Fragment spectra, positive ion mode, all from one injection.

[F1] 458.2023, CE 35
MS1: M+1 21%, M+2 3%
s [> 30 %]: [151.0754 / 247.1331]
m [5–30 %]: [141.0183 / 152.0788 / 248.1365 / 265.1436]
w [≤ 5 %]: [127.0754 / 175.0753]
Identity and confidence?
C21H32NO10+; most likely C21H28O10 as [M+NH4]+. No structure assigned. Class: Organooxygen compounds. tR 413 s.
Possible structures for C21H28O10 [M+NH4]+ (probability): gamma-CEHC glucuronide, Cc1c(OC2OC(C(=O)O)C(O)C(O)C2O)cc2c(c1C)OC(C)(CCC(=O)O)CC2, p=45%; something else, p=55%
Peak assignments: 141.0183 = C6H5O4+; 151.0754 = C9H11O2+; 175.0753 = C11H11O2+; 247.1331 = C15H19O3+; 265.1436 = C15H21O4+

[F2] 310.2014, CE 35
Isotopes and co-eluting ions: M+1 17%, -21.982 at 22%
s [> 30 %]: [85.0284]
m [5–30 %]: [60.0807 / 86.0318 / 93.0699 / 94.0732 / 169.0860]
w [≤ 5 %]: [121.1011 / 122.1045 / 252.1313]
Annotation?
Lipid: CAR 10:3 (C17H27NO4, [M+H]+). tR 413 s.
Peak assignments: 60.0807 = C3H10N+; 85.0284 = C4H5O2+; 93.0699 = C7H9+; 169.0860 = C9H13O3+

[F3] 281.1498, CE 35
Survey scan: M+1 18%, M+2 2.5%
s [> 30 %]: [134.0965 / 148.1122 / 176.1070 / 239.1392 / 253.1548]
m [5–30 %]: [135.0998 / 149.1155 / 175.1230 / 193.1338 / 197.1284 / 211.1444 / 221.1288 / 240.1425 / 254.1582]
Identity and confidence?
C14H21N2O4+; most likely C14H20N2O4 as [M+H]+. No structure assigned. Class: Carboxylic acids and derivatives. tR 411 s.
Possible structures for C14H20N2O4 [M+H]+ (probability): CC(=O)NC(CCCCn1c(C)ccc1C=O)C(=O)O (in silico), p=14%; CC(=O)NC1C=CC(CCC(NC(C)=O)C(=O)O)C=C1, p=9%; CC(=O)NC(CCCCn1cccc1C(C)=O)C(=O)O (in silico), p=4%; something else, p=73%
Peak assignments: 134.0965 = C9H12N+; 148.1122 = C10H14N+; 175.1230 = C11H15N2+; 176.1070 = C11H14NO+; 193.1338 = C11H17N2O+ (C3H4O3 lost); 197.1284 = C10H17N2O2+ (C4H4O2 lost); 211.1444 = C11H19N2O2+ (C3H2O2 lost); 221.1288 = C12H17N2O2+ (C2H4O2 lost); 239.1392 = C12H19N2O3+ (C2H2O lost); 253.1548 = C13H21N2O3+ (CO lost)

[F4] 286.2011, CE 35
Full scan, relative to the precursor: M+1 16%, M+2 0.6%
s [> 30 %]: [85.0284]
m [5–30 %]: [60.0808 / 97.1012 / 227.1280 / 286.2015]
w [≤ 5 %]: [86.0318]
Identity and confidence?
The ion is C15H28NO4+. Class: Fatty Acyls. tR 408 s.
Peak assignments: 60.0808 = C3H10N+; 85.0284 = C4H5O2+; 97.1012 = C7H13+; 227.1280 = C12H19O4+ (C3H9N lost); 286.2015 = C15H28NO4+ (precursor)

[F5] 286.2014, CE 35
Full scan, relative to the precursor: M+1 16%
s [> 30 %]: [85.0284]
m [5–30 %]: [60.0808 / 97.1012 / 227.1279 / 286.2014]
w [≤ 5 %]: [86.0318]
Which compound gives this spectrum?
The ion is C15H28NO4+. Class: Fatty Acyls. tR 411 s.
Peak assignments: 60.0808 = C3H10N+; 85.0284 = C4H5O2+; 97.1012 = C7H13+; 227.1279 = C12H19O4+ (C3H9N lost); 286.2014 = C15H28NO4+ (precursor)

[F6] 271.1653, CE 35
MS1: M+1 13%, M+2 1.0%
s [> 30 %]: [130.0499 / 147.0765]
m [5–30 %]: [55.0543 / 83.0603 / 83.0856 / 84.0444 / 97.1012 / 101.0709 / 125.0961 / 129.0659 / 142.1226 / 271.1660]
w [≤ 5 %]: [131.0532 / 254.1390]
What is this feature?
The ion is C13H23N2O4+. Class: Carboxylic acids and derivatives. tR 411 s.
Peak assignments: 55.0543 = C4H7+; 83.0603 = C4H7N2+; 83.0856 = C6H11+; 84.0444 = C4H6NO+; 97.1012 = C7H13+; 101.0709 = C4H9N2O+; 125.0961 = C8H13O+; 129.0659 = C5H9N2O2+; 130.0499 = C5H8NO3+; 142.1226 = C8H16NO+; 147.0765 = C5H11N2O3+; 271.1660 = C13H23N2O4+ (precursor)

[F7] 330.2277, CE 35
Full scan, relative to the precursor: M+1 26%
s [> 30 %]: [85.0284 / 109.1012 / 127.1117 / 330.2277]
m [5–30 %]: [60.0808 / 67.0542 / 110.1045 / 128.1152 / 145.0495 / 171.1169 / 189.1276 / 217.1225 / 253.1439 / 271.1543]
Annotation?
Fragments are those of a acylcarnitine. Mass fits CAR 10:1;O, C17H31NO5, as [M+H]+. tR 409 s.
Peak assignments: 60.0808 = C3H10N+; 67.0542 = C5H7+; 85.0284 = C4H5O2+; 109.1012 = C8H13+; 127.1117 = C8H15O+; 145.0495 = C6H9O4+; 171.1169 = C13H15+; 217.1225 = C14H17O2+; 253.1439 = C14H21O4+ (C3H11NO lost); 271.1543 = C14H23O5+ (C3H9N lost); 330.2277 = C17H32NO5+ (precursor)

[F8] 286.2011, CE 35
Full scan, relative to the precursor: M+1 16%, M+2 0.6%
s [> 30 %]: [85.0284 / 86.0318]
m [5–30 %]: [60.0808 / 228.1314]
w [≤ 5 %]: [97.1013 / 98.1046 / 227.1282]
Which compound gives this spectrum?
Level 3: CAR 8:1 | C15H27NO4 | [M+H]+. Double-bond position and branching are not determined. tR 408 s.
Peak assignments: 60.0808 = C3H10N+; 85.0284 = C4H5O2+; 97.1013 = C7H13+; 227.1282 = C12H19O4+ (C3H9N lost)

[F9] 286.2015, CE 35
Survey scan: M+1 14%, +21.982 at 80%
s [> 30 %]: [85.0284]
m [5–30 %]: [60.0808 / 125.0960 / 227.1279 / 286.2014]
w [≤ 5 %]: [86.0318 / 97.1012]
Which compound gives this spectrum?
The ion is C15H28NO4+. Class: Fatty Acyls. tR 413 s.
Peak assignments: 60.0808 = C3H10N+; 85.0284 = C4H5O2+; 97.1012 = C7H13+; 125.0960 = C8H13O+; 227.1279 = C12H19O4+ (C3H9N lost); 286.2014 = C15H28NO4+ (precursor)

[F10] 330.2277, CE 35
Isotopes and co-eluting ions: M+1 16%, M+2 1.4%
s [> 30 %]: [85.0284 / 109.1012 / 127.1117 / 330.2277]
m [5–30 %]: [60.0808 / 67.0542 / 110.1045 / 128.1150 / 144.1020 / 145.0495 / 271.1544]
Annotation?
C17H32NO5+; most likely C17H31NO5 as [M+H]+. No structure assigned. tR 411 s.
Peak assignments: 60.0808 = C3H10N+; 67.0542 = C5H7+; 85.0284 = C4H5O2+; 109.1012 = C8H13+; 127.1117 = C8H15O+; 144.1020 = C7H14NO2+; 145.0495 = C6H9O4+; 271.1544 = C14H23O5+ (C3H9N lost); 330.2277 = C17H32NO5+ (precursor)

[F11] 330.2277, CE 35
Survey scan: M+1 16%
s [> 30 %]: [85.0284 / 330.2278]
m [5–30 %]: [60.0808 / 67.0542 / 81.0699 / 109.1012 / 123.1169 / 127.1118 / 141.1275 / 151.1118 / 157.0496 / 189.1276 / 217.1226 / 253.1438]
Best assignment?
[M+H]+ of CAR 10:1;O, C17H31NO5 (rule-based lipid annotation). Only the carbons, unsaturation and extra oxygens of the chain are known. tR 408 s.
Peak assignments: 60.0808 = C3H10N+; 67.0542 = C5H7+; 81.0699 = C6H9+; 85.0284 = C4H5O2+; 109.1012 = C8H13+; 123.1169 = C9H15+; 127.1118 = C8H15O+; 141.1275 = C9H17O+; 151.1118 = C10H15O+; 157.0496 = C7H9O4+; 217.1226 = C14H17O2+; 253.1438 = C14H21O4+ (C3H11NO lost); 330.2278 = C17H32NO5+ (precursor)

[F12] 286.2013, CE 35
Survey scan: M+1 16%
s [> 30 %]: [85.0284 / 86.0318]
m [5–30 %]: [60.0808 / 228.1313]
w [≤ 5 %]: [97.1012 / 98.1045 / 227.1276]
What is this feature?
CAR 8:1, C15H27NO4, [M+H]+; acylcarnitine by its class-specific fragments. Double-bond position and branching are not determined. tR 410 s.
Peak assignments: 60.0808 = C3H10N+; 85.0284 = C4H5O2+; 97.1012 = C7H13+

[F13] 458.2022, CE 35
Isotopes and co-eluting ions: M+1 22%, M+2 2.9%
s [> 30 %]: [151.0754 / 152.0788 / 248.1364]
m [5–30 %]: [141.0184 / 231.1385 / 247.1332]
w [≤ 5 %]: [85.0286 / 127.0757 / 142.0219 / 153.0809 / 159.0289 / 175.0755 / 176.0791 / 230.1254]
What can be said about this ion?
C21H32NO10+; most likely C21H28O10 as [M+NH4]+. No structure assigned. Class: Organooxygen compounds. tR 412 s.
Possible structures for C21H28O10 [M+NH4]+ (probability): gamma-CEHC glucuronide, Cc1c(OC2OC(C(=O)O)C(O)C(O)C2O)cc2c(c1C)OC(C)(CCC(=O)O)CC2, p=18%; something else, p=82%
Peak assignments: 141.0184 = C6H5O4+; 151.0754 = C9H11O2+; 175.0755 = C11H11O2+; 231.1385 = C15H19O2+; 247.1332 = C15H19O3+

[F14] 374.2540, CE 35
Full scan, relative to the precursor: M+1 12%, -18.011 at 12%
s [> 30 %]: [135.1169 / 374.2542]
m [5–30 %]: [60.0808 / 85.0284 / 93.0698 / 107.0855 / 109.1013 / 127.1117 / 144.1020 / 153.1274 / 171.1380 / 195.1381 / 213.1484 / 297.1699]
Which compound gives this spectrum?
Fragments are those of a acylcarnitine. Mass fits CAR 12:1;O2, C19H35NO6, as [M+H]+. Only the carbons, unsaturation and extra oxygens of the chain are known. tR 409 s.
Peak assignments: 60.0808 = C3H10N+; 85.0284 = C4H5O2+; 93.0698 = C7H9+; 107.0855 = C8H11+; 109.1013 = C8H13+; 127.1117 = C8H15O+; 135.1169 = C10H15+; 144.1020 = C7H14NO2+; 153.1274 = C10H17O+; 171.1380 = C10H19O2+; 195.1381 = C12H19O2+; 213.1484 = C12H21O3+; 297.1699 = C16H25O5+ (C3H11NO lost); 374.2542 = C19H36NO6+ (precursor)

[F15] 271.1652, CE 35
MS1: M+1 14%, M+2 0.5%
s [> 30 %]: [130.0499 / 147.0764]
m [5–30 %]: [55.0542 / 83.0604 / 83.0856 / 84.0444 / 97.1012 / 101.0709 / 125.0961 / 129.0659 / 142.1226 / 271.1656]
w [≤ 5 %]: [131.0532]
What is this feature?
The ion is C13H23N2O4+. Class: Carboxylic acids and derivatives. tR 408 s.
Peak assignments: 55.0542 = C4H7+; 83.0604 = C4H7N2+; 83.0856 = C6H11+; 84.0444 = C4H6NO+; 97.1012 = C7H13+; 101.0709 = C4H9N2O+; 125.0961 = C8H13O+; 129.0659 = C5H9N2O2+; 130.0499 = C5H8NO3+; 142.1226 = C8H16NO+; 147.0764 = C5H11N2O3+; 271.1656 = C13H23N2O4+ (precursor)

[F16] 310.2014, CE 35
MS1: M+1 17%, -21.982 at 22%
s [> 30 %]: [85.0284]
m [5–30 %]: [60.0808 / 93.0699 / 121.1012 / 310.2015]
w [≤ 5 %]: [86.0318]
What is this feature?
[M+H]+ of CAR 10:3, C17H27NO4 (rule-based lipid annotation). Double-bond position and branching are not determined. tR 412 s.
Peak assignments: 60.0808 = C3H10N+; 85.0284 = C4H5O2+; 93.0699 = C7H9+; 121.1012 = C9H13+; 310.2015 = C17H28NO4+ (precursor)

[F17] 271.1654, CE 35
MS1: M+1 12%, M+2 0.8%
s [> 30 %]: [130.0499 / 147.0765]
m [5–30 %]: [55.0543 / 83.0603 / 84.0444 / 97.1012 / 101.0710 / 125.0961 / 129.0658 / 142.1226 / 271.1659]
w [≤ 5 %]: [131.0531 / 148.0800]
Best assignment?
The ion is C13H23N2O4+. Class: Carboxylic acids and derivatives. tR 412 s.
Peak assignments: 55.0543 = C4H7+; 83.0603 = C4H7N2+; 84.0444 = C4H6NO+; 97.1012 = C7H13+; 101.0710 = C4H9N2O+; 125.0961 = C8H13O+; 129.0658 = C5H9N2O2+; 130.0499 = C5H8NO3+; 142.1226 = C8H16NO+; 147.0765 = C5H11N2O3+; 271.1659 = C13H23N2O4+ (precursor)

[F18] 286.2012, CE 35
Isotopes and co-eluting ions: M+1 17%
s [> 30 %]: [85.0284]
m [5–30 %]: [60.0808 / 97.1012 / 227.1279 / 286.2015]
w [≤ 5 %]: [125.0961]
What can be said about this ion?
The ion is C15H28NO4+. Class: Fatty Acyls. tR 409 s.
Peak assignments: 60.0808 = C3H10N+; 85.0284 = C4H5O2+; 97.1012 = C7H13+; 227.1279 = C12H19O4+ (C3H9N lost); 286.2015 = C15H28NO4+ (precursor)

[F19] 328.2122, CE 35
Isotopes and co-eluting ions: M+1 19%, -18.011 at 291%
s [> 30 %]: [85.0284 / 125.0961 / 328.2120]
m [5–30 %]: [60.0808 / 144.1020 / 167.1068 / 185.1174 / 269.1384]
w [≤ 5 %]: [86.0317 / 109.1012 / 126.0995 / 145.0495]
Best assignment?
Lipid: CAR 10:2;O (C17H29NO5, [M+H]+). Only the carbons, unsaturation and extra oxygens of the chain are known. tR 411 s.
Peak assignments: 60.0808 = C3H10N+; 85.0284 = C4H5O2+; 125.0961 = C8H13O+; 144.1020 = C7H14NO2+; 167.1068 = C10H15O2+; 185.1174 = C10H17O3+; 269.1384 = C14H21O5+ (C3H9N lost); 328.2120 = C17H30NO5+ (precursor)

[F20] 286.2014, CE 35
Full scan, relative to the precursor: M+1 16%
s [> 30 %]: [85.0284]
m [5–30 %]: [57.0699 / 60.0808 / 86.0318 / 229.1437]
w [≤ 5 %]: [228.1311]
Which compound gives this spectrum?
Lipid: CAR 8:1 (C15H27NO4, [M+H]+). Double-bond position and branching are not determined. tR 412 s.
Peak assignments: 57.0699 = C4H9+; 60.0808 = C3H10N+; 85.0284 = C4H5O2+; 229.1437 = C12H21O4+ (C3H7N lost)

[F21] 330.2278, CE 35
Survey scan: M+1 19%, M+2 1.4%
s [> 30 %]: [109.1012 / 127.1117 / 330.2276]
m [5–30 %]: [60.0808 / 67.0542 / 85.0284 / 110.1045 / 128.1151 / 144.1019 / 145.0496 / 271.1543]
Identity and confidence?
C17H32NO5+; most likely C17H31NO5 as [M+H]+. No structure assigned. tR 412 s.
Peak assignments: 60.0808 = C3H10N+; 67.0542 = C5H7+; 85.0284 = C4H5O2+; 109.1012 = C8H13+; 127.1117 = C8H15O+; 144.1019 = C7H14NO2+; 145.0496 = C6H9O4+; 271.1543 = C14H23O5+ (C3H9N lost); 330.2276 = C17H32NO5+ (precursor)

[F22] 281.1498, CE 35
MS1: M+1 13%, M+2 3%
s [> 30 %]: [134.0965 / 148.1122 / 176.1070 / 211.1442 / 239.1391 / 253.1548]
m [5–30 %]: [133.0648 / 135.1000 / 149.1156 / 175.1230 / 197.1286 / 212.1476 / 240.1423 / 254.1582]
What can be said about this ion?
The ion is C14H21N2O4+. Class: Carboxylic acids and derivatives. tR 413 s.
Possible structures for C14H20N2O4 [M+H]+ (probability): CC(=O)NC(CCCCn1c(C)ccc1C=O)C(=O)O (in silico), p=14%; CC(=O)NC1C=CC(CCC(NC(C)=O)C(=O)O)C=C1, p=9%; CC(=O)NC(CCCCn1cccc1C(C)=O)C(=O)O (in silico), p=4%; something else, p=73%
Peak assignments: 133.0648 = C9H9O+; 134.0965 = C9H12N+; 148.1122 = C10H14N+; 175.1230 = C11H15N2+; 176.1070 = C11H14NO+; 197.1286 = C10H17N2O2+ (C4H4O2 lost); 211.1442 = C11H19N2O2+ (C3H2O2 lost); 239.1391 = C12H19N2O3+ (C2H2O lost); 253.1548 = C13H21N2O3+ (CO lost)

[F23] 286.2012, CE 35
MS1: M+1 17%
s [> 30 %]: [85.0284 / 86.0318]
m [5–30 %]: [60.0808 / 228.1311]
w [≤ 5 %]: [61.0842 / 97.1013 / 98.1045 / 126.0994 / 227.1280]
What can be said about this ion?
CAR 8:1, C15H27NO4, [M+H]+; acylcarnitine by its class-specific fragments. tR 409 s.
Peak assignments: 60.0808 = C3H10N+; 85.0284 = C4H5O2+; 97.1013 = C7H13+

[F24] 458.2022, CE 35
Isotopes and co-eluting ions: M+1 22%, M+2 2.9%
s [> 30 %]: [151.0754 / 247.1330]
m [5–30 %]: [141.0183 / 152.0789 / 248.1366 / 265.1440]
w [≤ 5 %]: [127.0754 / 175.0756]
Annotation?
C21H32NO10+; most likely C21H28O10 as [M+NH4]+. No structure assigned. Class: Organooxygen compounds. tR 412 s.
Possible structures for C21H28O10 [M+NH4]+ (probability): gamma-CEHC glucuronide, Cc1c(OC2OC(C(=O)O)C(O)C(O)C2O)cc2c(c1C)OC(C)(CCC(=O)O)CC2, p=45%; something else, p=55%
Peak assignments: 141.0183 = C6H5O4+; 151.0754 = C9H11O2+; 247.1330 = C15H19O3+; 265.1440 = C15H21O4+

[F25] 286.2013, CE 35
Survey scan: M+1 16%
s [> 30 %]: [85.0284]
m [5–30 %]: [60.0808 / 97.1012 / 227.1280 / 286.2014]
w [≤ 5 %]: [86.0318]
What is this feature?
The ion is C15H28NO4+. Class: Fatty Acyls. tR 410 s.
Peak assignments: 60.0808 = C3H10N+; 85.0284 = C4H5O2+; 97.1012 = C7H13+; 227.1280 = C12H19O4+ (C3H9N lost); 286.2014 = C15H28NO4+ (precursor)

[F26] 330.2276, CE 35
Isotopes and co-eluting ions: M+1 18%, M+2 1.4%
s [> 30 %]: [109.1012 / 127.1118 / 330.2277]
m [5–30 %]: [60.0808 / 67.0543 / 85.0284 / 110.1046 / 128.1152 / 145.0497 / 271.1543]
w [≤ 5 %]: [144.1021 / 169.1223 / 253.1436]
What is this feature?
C17H32NO5+; most likely C17H31NO5 as [M+H]+. No structure assigned. tR 413 s.
Peak assignments: 60.0808 = C3H10N+; 67.0543 = C5H7+; 85.0284 = C4H5O2+; 109.1012 = C8H13+; 127.1118 = C8H15O+; 144.1021 = C7H14NO2+; 145.0497 = C6H9O4+; 271.1543 = C14H23O5+ (C3H9N lost); 330.2277 = C17H32NO5+ (precursor)

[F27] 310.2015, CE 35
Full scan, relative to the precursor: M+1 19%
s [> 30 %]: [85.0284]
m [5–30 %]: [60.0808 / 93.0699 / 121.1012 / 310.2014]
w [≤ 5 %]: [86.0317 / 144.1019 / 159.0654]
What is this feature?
Level 3: CAR 10:3 | C17H27NO4 | [M+H]+. tR 411 s.
Peak assignments: 60.0808 = C3H10N+; 85.0284 = C4H5O2+; 93.0699 = C7H9+; 121.1012 = C9H13+; 310.2014 = C17H28NO4+ (precursor)

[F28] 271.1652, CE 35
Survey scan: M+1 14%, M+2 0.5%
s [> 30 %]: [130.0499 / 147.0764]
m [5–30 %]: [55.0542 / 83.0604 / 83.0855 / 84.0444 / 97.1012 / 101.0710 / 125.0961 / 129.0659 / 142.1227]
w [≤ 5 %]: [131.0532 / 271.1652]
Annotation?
The ion is C13H23N2O4+. Class: Carboxylic acids and derivatives. tR 409 s.
Peak assignments: 55.0542 = C4H7+; 83.0604 = C4H7N2+; 83.0855 = C6H11+; 84.0444 = C4H6NO+; 97.1012 = C7H13+; 101.0710 = C4H9N2O+; 125.0961 = C8H13O+; 129.0659 = C5H9N2O2+; 130.0499 = C5H8NO3+; 142.1227 = C8H16NO+; 147.0764 = C5H11N2O3+; 271.1652 = C13H23N2O4+ (precursor)

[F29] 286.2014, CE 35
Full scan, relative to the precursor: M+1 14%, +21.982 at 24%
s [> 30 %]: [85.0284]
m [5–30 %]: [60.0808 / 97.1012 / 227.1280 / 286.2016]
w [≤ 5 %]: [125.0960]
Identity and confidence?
The ion is C15H28NO4+. Class: Fatty Acyls. tR 412 s.
Peak assignments: 60.0808 = C3H10N+; 85.0284 = C4H5O2+; 97.1012 = C7H13+; 227.1280 = C12H19O4+ (C3H9N lost); 286.2016 = C15H28NO4+ (precursor)

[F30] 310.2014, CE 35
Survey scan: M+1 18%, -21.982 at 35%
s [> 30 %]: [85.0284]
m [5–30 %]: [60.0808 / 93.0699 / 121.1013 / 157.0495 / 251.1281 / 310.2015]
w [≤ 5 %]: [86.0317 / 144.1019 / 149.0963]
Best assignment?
acylcarnitine; CAR 10:3; C17H27NO4; [M+H]+. Double-bond position and branching are not determined. tR 413 s.
Peak assignments: 60.0808 = C3H10N+; 85.0284 = C4H5O2+; 93.0699 = C7H9+; 121.1013 = C9H13+; 157.0495 = C7H9O4+; 251.1281 = C14H19O4+ (C3H9N lost); 310.2015 = C17H28NO4+ (precursor)

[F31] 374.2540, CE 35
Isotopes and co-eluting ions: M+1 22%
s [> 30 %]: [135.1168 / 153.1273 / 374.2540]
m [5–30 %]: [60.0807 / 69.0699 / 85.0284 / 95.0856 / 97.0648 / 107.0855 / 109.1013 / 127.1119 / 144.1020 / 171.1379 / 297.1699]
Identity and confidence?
Fragments are those of a acylcarnitine. Mass fits CAR 12:1;O2, C19H35NO6, as [M+H]+. Only the carbons, unsaturation and extra oxygens of the chain are known. tR 407 s.
Peak assignments: 60.0807 = C3H10N+; 69.0699 = C5H9+; 85.0284 = C4H5O2+; 95.0856 = C7H11+; 97.0648 = C6H9O+; 107.0855 = C8H11+; 109.1013 = C8H13+; 127.1119 = C8H15O+; 135.1168 = C10H15+; 144.1020 = C7H14NO2+; 153.1273 = C10H17O+; 171.1379 = C10H19O2+; 297.1699 = C16H25O5+ (C3H11NO lost); 374.2540 = C19H36NO6+ (precursor)

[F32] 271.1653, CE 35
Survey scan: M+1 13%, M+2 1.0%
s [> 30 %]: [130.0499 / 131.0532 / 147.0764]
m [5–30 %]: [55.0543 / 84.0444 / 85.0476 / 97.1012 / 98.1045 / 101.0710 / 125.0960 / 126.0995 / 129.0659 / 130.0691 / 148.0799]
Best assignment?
The ion is C13H23N2O4+. Class: Carboxylic acids and derivatives. tR 411 s.
Peak assignments: 55.0543 = C4H7+; 84.0444 = C4H6NO+; 97.1012 = C7H13+; 101.0710 = C4H9N2O+; 125.0960 = C8H13O+; 129.0659 = C5H9N2O2+; 130.0499 = C5H8NO3+; 147.0764 = C5H11N2O3+

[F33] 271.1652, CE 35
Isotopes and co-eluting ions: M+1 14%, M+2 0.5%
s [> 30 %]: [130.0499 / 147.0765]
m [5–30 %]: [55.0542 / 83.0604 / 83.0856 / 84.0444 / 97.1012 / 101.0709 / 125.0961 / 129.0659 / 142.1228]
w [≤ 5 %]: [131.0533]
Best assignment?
The ion is C13H23N2O4+. Class: Carboxylic acids and derivatives. tR 410 s.
Peak assignments: 55.0542 = C4H7+; 83.0604 = C4H7N2+; 83.0856 = C6H11+; 84.0444 = C4H6NO+; 97.1012 = C7H13+; 101.0709 = C4H9N2O+; 125.0961 = C8H13O+; 129.0659 = C5H9N2O2+; 130.0499 = C5H8NO3+; 142.1228 = C8H16NO+; 147.0765 = C5H11N2O3+

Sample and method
MS platform: Thermo Orbitrap Exploris 480
Study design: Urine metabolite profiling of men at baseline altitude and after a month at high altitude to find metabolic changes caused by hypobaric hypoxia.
Run type: pooled QC
This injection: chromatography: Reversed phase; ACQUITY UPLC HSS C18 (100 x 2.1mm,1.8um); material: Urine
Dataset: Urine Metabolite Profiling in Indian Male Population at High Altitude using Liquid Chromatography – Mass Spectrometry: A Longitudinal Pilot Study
